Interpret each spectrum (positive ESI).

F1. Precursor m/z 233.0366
121.0288 47 C7H5O2+
138.9947 100 C7H4ClO+ (loss of C6H6O)
149.0598 1
215.1797 1
233.0366 59 precursor
Which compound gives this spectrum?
Ion C13H10ClO2+, likely [M+H]+ of C13H9ClO2; structure open. Class: Benzene and substituted derivatives. Estimated probability 0.98. Observed at 305 s.
Ranked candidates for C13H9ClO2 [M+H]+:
4-Chloro-4'-hydroxybenzophenone, O=C(c1ccc(O)cc1)c1ccc(Cl)cc1 (0.11)
something else (0.89)

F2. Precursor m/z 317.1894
55.0551 9 C4H7+
57.0707 8 C4H9+
58.9957 4
67.0550 9 C5H7+
69.0706 9 C5H9+
71.0863 4
74.0065 3
76.0224 5 C2H6NS+
81.0704 17 C6H9+
83.0862 21 C6H11+
84.0450 11 C4H6NO+
85.0113 4
87.0269 16 C4H7S+
95.0862 18 C7H11+
97.1017 11 C7H13+
99.0274 3
101.0426 10 C5H9S+
107.0861 4
112.0397 20 C5H6NO2+
116.0168 24 C4H6NOS+
116.0532 21 C5H10NS+
130.0502 25 C5H8NO3+
144.0116 10 C5H6NO2S+
154.1593 4
156.1749 47 C10H22N+
162.0221 18 C5H8NO3S+
168.1750 9 C11H22N+
171.1206 13 C10H19S+
177.1970 3
197.1361 11 C12H21S+
214.1624 100 C12H24NS+
214.1808 82 C12H24NO2+
277.0793 3
279.7764 3
300.1630 48 C15H26NO3S+ (loss of NH3)
317.1893 82 precursor
Which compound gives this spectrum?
Ion C15H29N2O3S+, likely [M+H]+ of C15H28N2O3S; structure open. Class: Carboxylic acids and derivatives. Estimated probability 0.97. Observed at 319 s.
Ranked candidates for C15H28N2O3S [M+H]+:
CCCCCCCCCC1NC(C(=O)NCC(=O)O)CS1 (in silico) (0.22)
something else (0.78)

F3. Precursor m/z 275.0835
59.0500 34 C3H7O+
91.0549 1
105.0340 2
119.0860 7 C9H11+
138.9947 100 C7H4ClO+
163.0754 8 C10H11O2+
217.0417 10 C13H10ClO+ (loss of C3H6O)
257.0729 8 C16H14ClO+ (loss of H2O)
275.0835 63 precursor
What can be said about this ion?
Ion C16H16ClO2+, likely [M+H]+ of C16H15ClO2; structure open. Class: Benzene and substituted derivatives. Estimated probability 0.97. Observed at 327 s.

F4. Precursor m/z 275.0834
121.0287 30 C7H5O2+
138.9946 70 C7H4ClO+
233.0365 100 C13H10ClO2+ (loss of C3H6)
275.0834 18 precursor
What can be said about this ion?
Ion C16H16ClO2+, likely [M+H]+ of C16H15ClO2; structure open. Class: Benzene and substituted derivatives. Estimated probability 0.99. Observed at 405 s.
Ranked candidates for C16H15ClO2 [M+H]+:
(4-chlorophenyl)-(4-propan-2-yloxyphenyl)methanone, CC(C)Oc1ccc(C(=O)c2ccc(Cl)cc2)cc1 (0.30)
(3-chlorophenyl)-(4-propan-2-yloxyphenyl)methanone, CC(C)Oc1ccc(C(=O)c2cccc(Cl)c2)cc1 (0.24)
(2-chlorophenyl)-(4-propan-2-yloxyphenyl)methanone, CC(C)Oc1ccc(C(=O)c2ccccc2Cl)cc1 (0.12)
something else (0.34)

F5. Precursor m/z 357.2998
55.0551 13 C4H7+
57.0707 40 C4H9+
67.0550 47 C5H7+
69.0707 51 C5H9+
71.0863 49 C5H11+
79.0551 11 C6H7+
81.0706 100 C6H9+
83.0862 51 C6H11+
85.1020 28 C6H13+
93.0703 32 C7H9+
95.0862 94 C7H11+
97.0653 18 C6H9O+
97.1017 44 C7H13+
107.0862 25 C8H11+
109.1017 53 C8H13+
111.1173 22 C8H15+
121.1016 53 C9H13+
123.1172 31 C9H15+
125.0965 13 C8H13O+
135.1170 54 C10H15+
137.1327 12 C10H17+
139.1120 18 C9H15O+
149.1327 38 C11H17+
153.1277 14 C10H17O+
161.1333 11 C12H17+
163.1486 20 C12H19+
167.1436 12 C11H19O+
177.1642 20 C13H21+
187.1489 12 C14H19+
227.1806 12
275.2745 19 C20H35+ (loss of CH6O4)
293.2841 17 C20H37O+ (loss of CH2O2 + H2O)
297.2581 20
303.2678 29
321.2797 36 C21H37O2+ (loss of 2 H2O)
357.2986 37 precursor
What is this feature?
Ion C21H41O4+, likely [M+H]+ of C21H40O4; structure open. Class: Fatty Acyls. Estimated probability 0.94. Observed at 454 s.
Ranked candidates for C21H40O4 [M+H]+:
Japanic acid, O=C(O)CCCCCCCCCCCCCCCCCCCC(=O)O (0.46)
something else (0.54)

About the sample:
Source: Homo sapiens
Mass spectrometer: Q Exactive
Run details: extract: methanol-water (4:1); material: blood plasma; method: C18 reverse phase, positive mode, Q Exactive; clinical group: healthy
Data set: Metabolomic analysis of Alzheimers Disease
Keywords: Alzheimer's, Plasma, CSF
